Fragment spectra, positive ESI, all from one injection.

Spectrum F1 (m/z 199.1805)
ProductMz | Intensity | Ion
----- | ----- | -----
199.1798 | 183 | C11H23N2O+ precursor
194.9431 | 82 | 
146.9614 | 52 | 
131.9743 | 42 | 
128.9509 | 83 | 
100.0760 | 296 | C5H10NO+ (C6H13N lost)
83.0859 | 68 | C6H11+
75.1003 | 52 | 
74.0970 | 1000 | C4H12N+
72.0449 | 74 | C3H6NO+
57.0341 | 55 | C3H5O+
Interpretation: Likely formula C11H22N2O ([M+H]+, ion C11H23N2O+). Class: Organic carbonic acids and derivatives. Estimated probability 0.97. tR 3.8 min.
Chance of each structure for C11H22N2O [M+H]+: 3-cyclohexyl-1,1-diethylurea, CCN(CC)C(=O)NC1CCCCC1, p=45%; not listed, p=55%

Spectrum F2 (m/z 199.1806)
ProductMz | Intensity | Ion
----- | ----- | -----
199.1808 | 208 | C11H23N2O+ precursor
194.9430 | 112 | 
172.0967 | 43 | 
152.0321 | 50 | 
146.9611 | 46 | 
128.9511 | 105 | 
100.0760 | 305 | C5H10NO+ (C6H13N lost)
83.0860 | 77 | C6H11+
75.1003 | 45 | 
74.0970 | 1000 | C4H12N+
72.0449 | 76 | C3H6NO+
57.0342 | 76 | C3H5O+
55.9351 | 47 | 
Interpretation: Likely formula C11H22N2O ([M+H]+, ion C11H23N2O+). Class: Organic carbonic acids and derivatives. Estimated probability 0.96. tR 3.4 min.
Chance of each structure for C11H22N2O [M+H]+: 3-cyclohexyl-1,1-diethylurea, CCN(CC)C(=O)NC1CCCCC1, p=45%; not listed, p=55%

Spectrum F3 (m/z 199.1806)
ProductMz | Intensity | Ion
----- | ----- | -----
199.1802 | 209 | C11H23N2O+ precursor
194.9436 | 70 | 
152.0316 | 45 | 
146.9614 | 72 | 
128.9507 | 64 | 
100.0761 | 292 | C5H10NO+ (C6H13N lost)
83.0860 | 79 | C6H11+
74.0970 | 1000 | C4H12N+
72.0449 | 80 | C3H6NO+
57.0342 | 78 | C3H5O+
Interpretation: Likely formula C11H22N2O ([M+H]+, ion C11H23N2O+). Class: Organic carbonic acids and derivatives. Estimated probability 0.96. tR 3.5 min.
Chance of each structure for C11H22N2O [M+H]+: 3-cyclohexyl-1,1-diethylurea, CCN(CC)C(=O)NC1CCCCC1, p=45%; not listed, p=55%

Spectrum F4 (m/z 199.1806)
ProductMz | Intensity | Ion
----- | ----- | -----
199.1802 | 236 | C11H23N2O+ precursor
194.9437 | 98 | 
155.9753 | 47 | 
152.0318 | 47 | 
146.9610 | 49 | 
131.9750 | 42 | 
128.9509 | 83 | 
100.0761 | 265 | C5H10NO+ (C6H13N lost)
83.0860 | 62 | C6H11+
75.1003 | 40 | 
74.0970 | 1000 | C4H12N+
72.0450 | 58 | C3H6NO+
57.0342 | 73 | C3H5O+
Interpretation: Likely formula C11H22N2O ([M+H]+, ion C11H23N2O+). Class: Organic carbonic acids and derivatives. Estimated probability 0.96. tR 3.9 min.
Chance of each structure for C11H22N2O [M+H]+: 3-cyclohexyl-1,1-diethylurea, CCN(CC)C(=O)NC1CCCCC1, p=45%; not listed, p=55%

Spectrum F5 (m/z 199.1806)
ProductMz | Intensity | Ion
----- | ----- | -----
199.1805 | 219 | C11H23N2O+ precursor
194.9435 | 72 | 
155.9749 | 53 | 
146.9611 | 53 | 
128.9506 | 118 | 
100.0760 | 327 | C5H10NO+ (C6H13N lost)
83.0859 | 75 | C6H11+
75.1006 | 46 | 
74.0970 | 1000 | C4H12N+
73.0290 | 48 | 
72.0449 | 88 | C3H6NO+
57.0342 | 63 | C3H5O+
55.0550 | 43 | C4H7+
Interpretation: Likely formula C11H22N2O ([M+H]+, ion C11H23N2O+). Class: Organic carbonic acids and derivatives. Estimated probability 0.97. tR 4.0 min.
Chance of each structure for C11H22N2O [M+H]+: 3-cyclohexyl-1,1-diethylurea, CCN(CC)C(=O)NC1CCCCC1, p=45%; not listed, p=55%

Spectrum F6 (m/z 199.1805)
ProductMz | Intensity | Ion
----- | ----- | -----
199.1802 | 224 | C11H23N2O+ precursor
194.9436 | 69 | 
146.9616 | 70 | 
128.9507 | 99 | 
125.0031 | 47 | 
100.0760 | 271 | C5H10NO+ (C6H13N lost)
83.0861 | 67 | C6H11+
81.0704 | 41 | C6H9+
75.1003 | 48 | 
74.0970 | 1000 | C4H12N+
72.0450 | 63 | C3H6NO+
57.0343 | 66 | C3H5O+
55.0550 | 44 | C4H7+
Interpretation: Likely formula C11H22N2O ([M+H]+, ion C11H23N2O+). Class: Organic carbonic acids and derivatives. Estimated probability 0.97. tR 4.2 min.
Chance of each structure for C11H22N2O [M+H]+: 3-cyclohexyl-1,1-diethylurea, CCN(CC)C(=O)NC1CCCCC1, p=45%; not listed, p=55%

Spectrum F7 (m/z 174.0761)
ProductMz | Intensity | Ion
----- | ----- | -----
174.0762 | 523 | C7H12NO4+ precursor
159.0805 | 179 | 
158.0811 | 246 | 
151.9372 | 181 | 
148.0968 | 601 | 
146.0812 | 463 | C6H12NO3+ (CO lost)
132.0807 | 338 | 
132.0656 | 115 | C5H10NO3+ (C2H2O lost)
128.0706 | 261 | C6H10NO2+ (CH2O2 lost)
118.0651 | 114 | 
104.0711 | 303 | C4H10NO2+ (C3H2O2 lost)
86.0604 | 139 | C4H8NO+ (C3H4O3 lost)
57.0342 | 1000 | C3H5O+
56.0501 | 132 | C3H6N+
Interpretation: Composition C7H12NO4+; not identified further. Estimated probability 0.98. tR 4.2 min.

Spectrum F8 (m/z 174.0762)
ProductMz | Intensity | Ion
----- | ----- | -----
174.0762 | 612 | C7H12NO4+ precursor
158.0815 | 211 | 
151.9377 | 124 | 
148.0968 | 619 | 
146.0813 | 491 | C6H12NO3+ (CO lost)
133.9269 | 114 | 
132.0806 | 318 | 
132.0655 | 172 | C5H10NO3+ (C2H2O lost)
128.0707 | 270 | C6H10NO2+ (CH2O2 lost)
104.0710 | 351 | C4H10NO2+ (C3H2O2 lost)
86.0602 | 110 | C4H8NO+ (C3H4O3 lost)
72.0447 | 108 | C3H6NO+
57.0342 | 1000 | C3H5O+
56.0503 | 165 | C3H6N+
Interpretation: Composition C7H12NO4+; not identified further. Estimated probability 0.98. tR 4.1 min.

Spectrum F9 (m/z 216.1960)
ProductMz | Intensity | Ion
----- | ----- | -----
216.1958 | 311 | C12H26NO2+ precursor
200.0533 | 85 | 
199.1890 | 141 | 
198.1850 | 1000 | C12H24NO+ (H2O lost)
194.9433 | 527 | 
176.9337 | 103 | 
155.0702 | 104 | 
111.0447 | 98 | 
100.0760 | 202 | 
88.0763 | 123 | 
86.0605 | 145 | 
80.9485 | 112 | 
70.0661 | 97 | 
57.0708 | 86 | C4H9+
Interpretation: Composition C12H26NO2+; not identified further. Estimated probability 0.93. tR 3.8 min.

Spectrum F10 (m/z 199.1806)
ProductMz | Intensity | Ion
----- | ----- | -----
199.1801 | 231 | C11H23N2O+ precursor
194.9436 | 94 | 
152.0319 | 54 | 
146.9610 | 51 | 
128.9507 | 77 | 
125.0030 | 40 | 
100.0761 | 321 | C5H10NO+ (C6H13N lost)
83.0860 | 81 | C6H11+
75.1003 | 53 | 
74.0970 | 1000 | C4H12N+
72.0448 | 82 | C3H6NO+
57.0342 | 96 | C3H5O+
55.9349 | 42 | 
Interpretation: Likely formula C11H22N2O ([M+H]+, ion C11H23N2O+). Estimated probability 0.97. tR 3.6 min.
Chance of each structure for C11H22N2O [M+H]+: 3-cyclohexyl-1,1-diethylurea, CCN(CC)C(=O)NC1CCCCC1, p=45%; not listed, p=55%

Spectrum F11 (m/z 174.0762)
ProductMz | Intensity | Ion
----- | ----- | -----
174.0760 | 563 | C7H12NO4+ precursor
158.0808 | 216 | 
151.9377 | 158 | 
148.0966 | 549 | 
146.0813 | 426 | C6H12NO3+ (CO lost)
132.0808 | 362 | 
132.0657 | 164 | C5H10NO3+ (C2H2O lost)
128.0707 | 278 | C6H10NO2+ (CH2O2 lost)
125.0024 | 125 | 
118.0651 | 106 | 
104.0709 | 295 | C4H10NO2+ (C3H2O2 lost)
86.0602 | 123 | C4H8NO+ (C3H4O3 lost)
57.0342 | 1000 | C3H5O+
56.0502 | 139 | C3H6N+
Interpretation: Composition C7H12NO4+; not identified further. Estimated probability 0.98. tR 3.9 min.

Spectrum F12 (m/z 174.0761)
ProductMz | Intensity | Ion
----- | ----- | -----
174.0762 | 428 | C7H12NO4+ precursor
159.1039 | 102 | 
158.0815 | 187 | 
151.9375 | 174 | 
148.0967 | 540 | 
146.0811 | 434 | C6H12NO3+ (CO lost)
132.0805 | 326 | 
132.0654 | 166 | C5H10NO3+ (C2H2O lost)
128.0710 | 231 | C6H10NO2+ (CH2O2 lost)
125.0021 | 112 | 
104.0710 | 293 | C4H10NO2+ (C3H2O2 lost)
86.0605 | 136 | C4H8NO+ (C3H4O3 lost)
57.0342 | 1000 | C3H5O+
56.0502 | 160 | C3H6N+
Interpretation: Composition C7H12NO4+; not identified further. Estimated probability 0.98. tR 3.4 min.

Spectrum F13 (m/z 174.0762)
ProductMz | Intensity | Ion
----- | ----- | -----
174.0763 | 542 | C7H12NO4+ precursor
158.0810 | 164 | 
151.9376 | 152 | 
148.0968 | 580 | 
146.0814 | 433 | C6H12NO3+ (CO lost)
132.0804 | 291 | 
132.0656 | 117 | C5H10NO3+ (C2H2O lost)
128.0707 | 227 | C6H10NO2+ (CH2O2 lost)
125.0028 | 130 | 
104.0711 | 282 | C4H10NO2+ (C3H2O2 lost)
86.0604 | 131 | C4H8NO+ (C3H4O3 lost)
72.0449 | 110 | C3H6NO+
57.0342 | 1000 | C3H5O+
56.0501 | 114 | C3H6N+
Interpretation: Composition C7H12NO4+; not identified further. Estimated probability 0.98. tR 3.3 min.

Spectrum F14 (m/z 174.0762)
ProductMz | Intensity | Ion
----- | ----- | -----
174.0763 | 530 | C7H12NO4+ precursor
158.0822 | 156 | 
151.9375 | 151 | 
148.0969 | 648 | 
146.0813 | 548 | C6H12NO3+ (CO lost)
132.0807 | 355 | 
132.0659 | 163 | C5H10NO3+ (C2H2O lost)
128.0708 | 286 | C6H10NO2+ (CH2O2 lost)
125.0024 | 116 | 
104.0710 | 321 | C4H10NO2+ (C3H2O2 lost)
86.0604 | 138 | C4H8NO+ (C3H4O3 lost)
72.0447 | 115 | C3H6NO+
57.0342 | 1000 | C3H5O+
56.0503 | 168 | C3H6N+
Interpretation: Composition C7H12NO4+; not identified further. Estimated probability 0.98. tR 3.7 min.

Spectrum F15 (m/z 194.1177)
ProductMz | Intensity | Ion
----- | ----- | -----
194.1175 | 1000 | C11H16NO2+ precursor
170.9738 | 79 | 
141.9703 | 80 | 
137.0957 | 49 | C9H13O+ (C2H3NO lost)
136.0474 | 72 | 
135.1168 | 62 | C10H15+ (CHNO2 lost)
135.0441 | 903 | C8H7O2+ (C3H9N lost)
109.9589 | 116 | 
107.0859 | 57 | C8H11+ (C3H5NO2 lost)
95.0859 | 51 | C7H11+ (C4H5NO2 lost)
93.0701 | 55 | C7H9+
89.0603 | 63 | 
81.0703 | 61 | C6H9+
58.0658 | 338 | C3H8N+
Interpretation: Composition C11H16NO2+; not identified further. Estimated probability 0.96. tR 4.1 min.

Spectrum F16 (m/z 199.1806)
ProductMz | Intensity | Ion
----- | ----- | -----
199.1803 | 224 | C11H23N2O+ precursor
194.9439 | 100 | 
177.9565 | 40 | 
152.0316 | 47 | 
146.9612 | 57 | 
128.9510 | 107 | 
100.0760 | 269 | C5H10NO+ (C6H13N lost)
83.0862 | 87 | C6H11+
75.1003 | 49 | 
74.0970 | 1000 | C4H12N+
72.0448 | 52 | C3H6NO+
57.0341 | 102 | C3H5O+
55.9350 | 48 | 
Interpretation: Likely formula C11H22N2O ([M+H]+, ion C11H23N2O+). Class: Organic carbonic acids and derivatives. Estimated probability 0.97. tR 3.3 min.
Chance of each structure for C11H22N2O [M+H]+: 3-cyclohexyl-1,1-diethylurea, CCN(CC)C(=O)NC1CCCCC1, p=45%; not listed, p=55%

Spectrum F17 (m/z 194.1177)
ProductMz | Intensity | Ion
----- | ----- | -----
194.1175 | 1000 | C11H16NO2+ precursor
170.9727 | 66 | 
149.9617 | 46 | 
142.9814 | 53 | 
141.9702 | 106 | 
136.0475 | 90 | 
135.1168 | 75 | C10H15+ (CHNO2 lost)
135.0441 | 947 | C8H7O2+ (C3H9N lost)
131.9509 | 60 | 
109.9590 | 112 | 
107.0855 | 65 | C8H11+ (C3H5NO2 lost)
93.0702 | 62 | C7H9+
89.0603 | 59 | 
58.0658 | 301 | C3H8N+
Interpretation: Composition C11H16NO2+; not identified further. Estimated probability 0.96. tR 3.9 min.

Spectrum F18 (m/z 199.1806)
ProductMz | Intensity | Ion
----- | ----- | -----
199.1804 | 230 | C11H23N2O+ precursor
194.9435 | 80 | 
177.9563 | 41 | 
146.9615 | 48 | 
128.9507 | 96 | 
100.0761 | 338 | C5H10NO+ (C6H13N lost)
83.0859 | 78 | C6H11+
75.1004 | 47 | 
74.0970 | 1000 | C4H12N+
72.0449 | 55 | C3H6NO+
57.0342 | 82 | C3H5O+
Interpretation: Likely formula C11H22N2O ([M+H]+, ion C11H23N2O+). Class: Organic carbonic acids and derivatives. Estimated probability 0.97. tR 3.3 min.
Chance of each structure for C11H22N2O [M+H]+: 3-cyclohexyl-1,1-diethylurea, CCN(CC)C(=O)NC1CCCCC1, p=45%; not listed, p=55%

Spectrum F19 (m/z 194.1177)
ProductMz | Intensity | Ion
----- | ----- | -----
194.1175 | 993 | C11H16NO2+ precursor
152.1434 | 74 | 
142.9809 | 61 | 
141.9704 | 61 | 
137.0959 | 66 | C9H13O+ (C2H3NO lost)
136.0472 | 72 | 
135.1170 | 163 | C10H15+ (CHNO2 lost)
135.0442 | 1000 | C8H7O2+ (C3H9N lost)
109.9588 | 88 | 
107.0859 | 85 | C8H11+ (C3H5NO2 lost)
93.0703 | 129 | C7H9+
89.0602 | 67 | 
60.0450 | 84 | C2H6NO+
58.0658 | 330 | C3H8N+
Interpretation: Composition C11H16NO2+; not identified further. Estimated probability 1.00. tR 3.3 min.
Chance of each structure for C11H16NO2 [M]+: (4-carboxyphenyl)methyl-trimethylazanium, C[N+](C)(C)Cc1ccc(C(=O)O)cc1, p=30%; not listed, p=70%

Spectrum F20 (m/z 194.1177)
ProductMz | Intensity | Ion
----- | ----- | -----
194.1177 | 969 | C11H16NO2+ precursor
170.9740 | 79 | 
154.9819 | 62 | 
141.9703 | 88 | 
136.0478 | 52 | 
135.1168 | 69 | C10H15+ (CHNO2 lost)
135.0441 | 1000 | C8H7O2+ (C3H9N lost)
109.9589 | 108 | 
109.1012 | 52 | C8H13+ (C3H3NO2 lost)
95.0858 | 75 | C7H11+ (C4H5NO2 lost)
93.0701 | 63 | C7H9+
89.0601 | 81 | 
81.0702 | 55 | C6H9+
58.0658 | 255 | C3H8N+
Interpretation: Composition C11H16NO2+; not identified further. Estimated probability 0.96. tR 3.6 min.

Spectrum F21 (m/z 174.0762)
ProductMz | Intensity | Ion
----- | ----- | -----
174.0761 | 517 | C7H12NO4+ precursor
158.0813 | 184 | 
156.1753 | 205 | 
148.0968 | 582 | 
146.0812 | 505 | C6H12NO3+ (CO lost)
132.0808 | 364 | 
128.0708 | 211 | C6H10NO2+ (CH2O2 lost)
104.0710 | 295 | C4H10NO2+ (C3H2O2 lost)
86.0607 | 146 | C4H8NO+ (C3H4O3 lost)
71.0862 | 190 | C5H11+
62.0606 | 303 | C2H8NO+
57.0706 | 252 | C4H9+
57.0342 | 1000 | C3H5O+
56.0502 | 149 | C3H6N+
Interpretation: Composition C7H12NO4+; not identified further. Estimated probability 0.98. tR 3.4 min.

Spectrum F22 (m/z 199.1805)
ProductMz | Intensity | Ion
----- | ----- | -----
199.1802 | 223 | C11H23N2O+ precursor
194.9434 | 86 | 
152.0318 | 55 | 
146.9613 | 63 | 
128.9508 | 99 | 
125.0026 | 67 | 
100.0761 | 335 | C5H10NO+ (C6H13N lost)
83.0860 | 60 | C6H11+
75.1003 | 73 | 
74.0970 | 1000 | C4H12N+
72.0450 | 99 | C3H6NO+
57.0342 | 85 | C3H5O+
Interpretation: Likely formula C11H22N2O ([M+H]+, ion C11H23N2O+). Class: Organic carbonic acids and derivatives. Estimated probability 0.97. tR 4.1 min.
Chance of each structure for C11H22N2O [M+H]+: 3-cyclohexyl-1,1-diethylurea, CCN(CC)C(=O)NC1CCCCC1, p=45%; not listed, p=55%

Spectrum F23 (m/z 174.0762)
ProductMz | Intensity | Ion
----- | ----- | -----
174.0762 | 548 | C7H12NO4+ precursor
158.0810 | 201 | 
151.9374 | 135 | 
148.0969 | 505 | 
146.0812 | 437 | C6H12NO3+ (CO lost)
132.0807 | 330 | 
132.0654 | 141 | C5H10NO3+ (C2H2O lost)
128.0708 | 220 | C6H10NO2+ (CH2O2 lost)
125.0024 | 92 | 
118.0651 | 133 | 
104.0708 | 290 | C4H10NO2+ (C3H2O2 lost)
86.0604 | 128 | C4H8NO+ (C3H4O3 lost)
57.0342 | 1000 | C3H5O+
56.0501 | 152 | C3H6N+
Interpretation: Composition C7H12NO4+; not identified further. Estimated probability 0.98. tR 3.8 min.

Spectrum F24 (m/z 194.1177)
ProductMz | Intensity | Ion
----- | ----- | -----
194.1175 | 1000 | C11H16NO2+ precursor
170.9729 | 58 | 
154.9818 | 59 | 
142.9810 | 58 | 
141.9701 | 77 | 
136.0477 | 81 | 
135.1167 | 124 | C10H15+ (CHNO2 lost)
135.0441 | 986 | C8H7O2+ (C3H9N lost)
109.9588 | 143 | 
107.0855 | 61 | C8H11+ (C3H5NO2 lost)
93.0703 | 102 | C7H9+
89.0600 | 95 | 
81.0702 | 55 | C6H9+
58.0658 | 308 | C3H8N+
Interpretation: Composition C11H16NO2+; not identified further. Estimated probability 1.00. tR 3.4 min.
Chance of each structure for C11H16NO2 [M]+: (4-carboxyphenyl)methyl-trimethylazanium, C[N+](C)(C)Cc1ccc(C(=O)O)cc1, p=30%; not listed, p=70%

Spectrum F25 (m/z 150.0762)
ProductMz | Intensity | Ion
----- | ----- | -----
146.0297 | 185 | 
132.1020 | 170 | 
132.0656 | 1000 | C5H10NO3+ (H2O lost)
128.0194 | 613 | 
122.0816 | 250 | C4H12NO3+ (CO lost)
116.9664 | 180 | 
111.9686 | 174 | 
105.9634 | 186 | 
104.0711 | 466 | C4H10NO2+ (CH2O2 lost)
100.0248 | 306 | 
86.0606 | 208 | C4H8NO+ (CH2O2 + H2O lost)
82.0144 | 183 | 
57.0342 | 385 | C3H5O+ (C2H7NO3 lost)
56.0502 | 298 | C3H6N+ (C2H6O4 lost)
Interpretation: Likely formula C5H11NO4 ([M+H]+, ion C5H12NO4+). Estimated probability 0.94. tR 3.5 min.

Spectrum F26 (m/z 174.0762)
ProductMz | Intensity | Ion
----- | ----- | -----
174.0762 | 579 | C7H12NO4+ precursor
158.0811 | 208 | 
151.9371 | 117 | 
148.0968 | 570 | 
146.0811 | 508 | C6H12NO3+ (CO lost)
132.0806 | 335 | 
132.0653 | 114 | C5H10NO3+ (C2H2O lost)
128.0710 | 232 | C6H10NO2+ (CH2O2 lost)
125.0024 | 102 | 
118.0650 | 146 | 
104.0709 | 303 | C4H10NO2+ (C3H2O2 lost)
86.0604 | 114 | C4H8NO+ (C3H4O3 lost)
57.0342 | 1000 | C3H5O+
56.0502 | 158 | C3H6N+
Interpretation: Composition C7H12NO4+; not identified further. Estimated probability 0.98. tR 4.0 min.

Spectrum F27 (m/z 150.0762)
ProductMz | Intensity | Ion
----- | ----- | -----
146.0298 | 215 | 
132.0657 | 1000 | C5H10NO3+ (H2O lost)
128.0194 | 537 | 
122.0814 | 252 | C4H12NO3+ (CO lost)
116.9663 | 198 | 
111.9685 | 152 | 
107.9602 | 136 | 
105.9633 | 185 | 
104.0710 | 462 | C4H10NO2+ (CH2O2 lost)
100.0248 | 262 | 
86.0604 | 188 | C4H8NO+ (CH2O2 + H2O lost)
82.0144 | 154 | 
57.0342 | 313 | C3H5O+ (C2H7NO3 lost)
56.0502 | 310 | C3H6N+ (C2H6O4 lost)
Interpretation: Likely formula C5H11NO4 ([M+H]+, ion C5H12NO4+). Estimated probability 0.94. tR 3.5 min.

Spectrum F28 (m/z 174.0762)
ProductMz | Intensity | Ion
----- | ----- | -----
174.0762 | 510 | C7H12NO4+ precursor
158.0816 | 147 | 
151.9380 | 138 | 
148.0968 | 537 | 
146.0811 | 482 | C6H12NO3+ (CO lost)
132.0807 | 339 | 
132.0660 | 147 | C5H10NO3+ (C2H2O lost)
128.0710 | 240 | C6H10NO2+ (CH2O2 lost)
104.0708 | 310 | C4H10NO2+ (C3H2O2 lost)
86.0605 | 163 | C4H8NO+ (C3H4O3 lost)
62.0606 | 163 | C2H8NO+
57.0706 | 168 | C4H9+
57.0342 | 1000 | C3H5O+
56.0500 | 130 | C3H6N+
Interpretation: Composition C7H12NO4+; not identified further. Estimated probability 0.98. tR 3.6 min.

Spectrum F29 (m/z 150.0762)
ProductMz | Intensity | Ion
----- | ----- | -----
146.0298 | 149 | 
132.1017 | 156 | 
132.0656 | 1000 | C5H10NO3+ (H2O lost)
128.0193 | 563 | 
122.0814 | 267 | C4H12NO3+ (CO lost)
116.9664 | 200 | 
111.9687 | 187 | 
105.9633 | 244 | 
104.0709 | 451 | C4H10NO2+ (CH2O2 lost)
100.0249 | 307 | 
86.9931 | 166 | 
86.0607 | 194 | C4H8NO+ (CH2O2 + H2O lost)
57.0342 | 377 | C3H5O+ (C2H7NO3 lost)
56.0502 | 302 | C3H6N+ (C2H6O4 lost)
Interpretation: Likely formula C5H11NO4 ([M+H]+, ion C5H12NO4+). Estimated probability 0.94. tR 3.3 min.

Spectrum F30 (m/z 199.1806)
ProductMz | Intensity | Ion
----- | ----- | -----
199.1804 | 189 | C11H23N2O+ precursor
194.9444 | 106 | 
155.9746 | 55 | 
152.0314 | 51 | 
146.9609 | 57 | 
128.9514 | 113 | 
125.0022 | 53 | 
106.9921 | 47 | 
100.0761 | 322 | C5H10NO+ (C6H13N lost)
83.0859 | 71 | C6H11+
75.1003 | 54 | 
74.0970 | 1000 | C4H12N+
72.0450 | 106 | C3H6NO+
57.0341 | 87 | C3H5O+
Interpretation: Likely formula C11H22N2O ([M+H]+, ion C11H23N2O+). Class: Organic carbonic acids and derivatives. Estimated probability 0.98. tR 3.7 min.
Chance of each structure for C11H22N2O [M+H]+: 3-cyclohexyl-1,1-diethylurea, CCN(CC)C(=O)NC1CCCCC1, p=45%; not listed, p=55%

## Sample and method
Source given for the study: environmental samples
Mass spectrometer: Q Exactive HF
Preparation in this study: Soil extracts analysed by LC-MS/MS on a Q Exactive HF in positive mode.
Material: forest soil
Method: positive mode LC-MS/MS, Q Exactive HF
Setting: forest
Title: Tuebingen Forest Soil Meta-Metabolome
MassIVE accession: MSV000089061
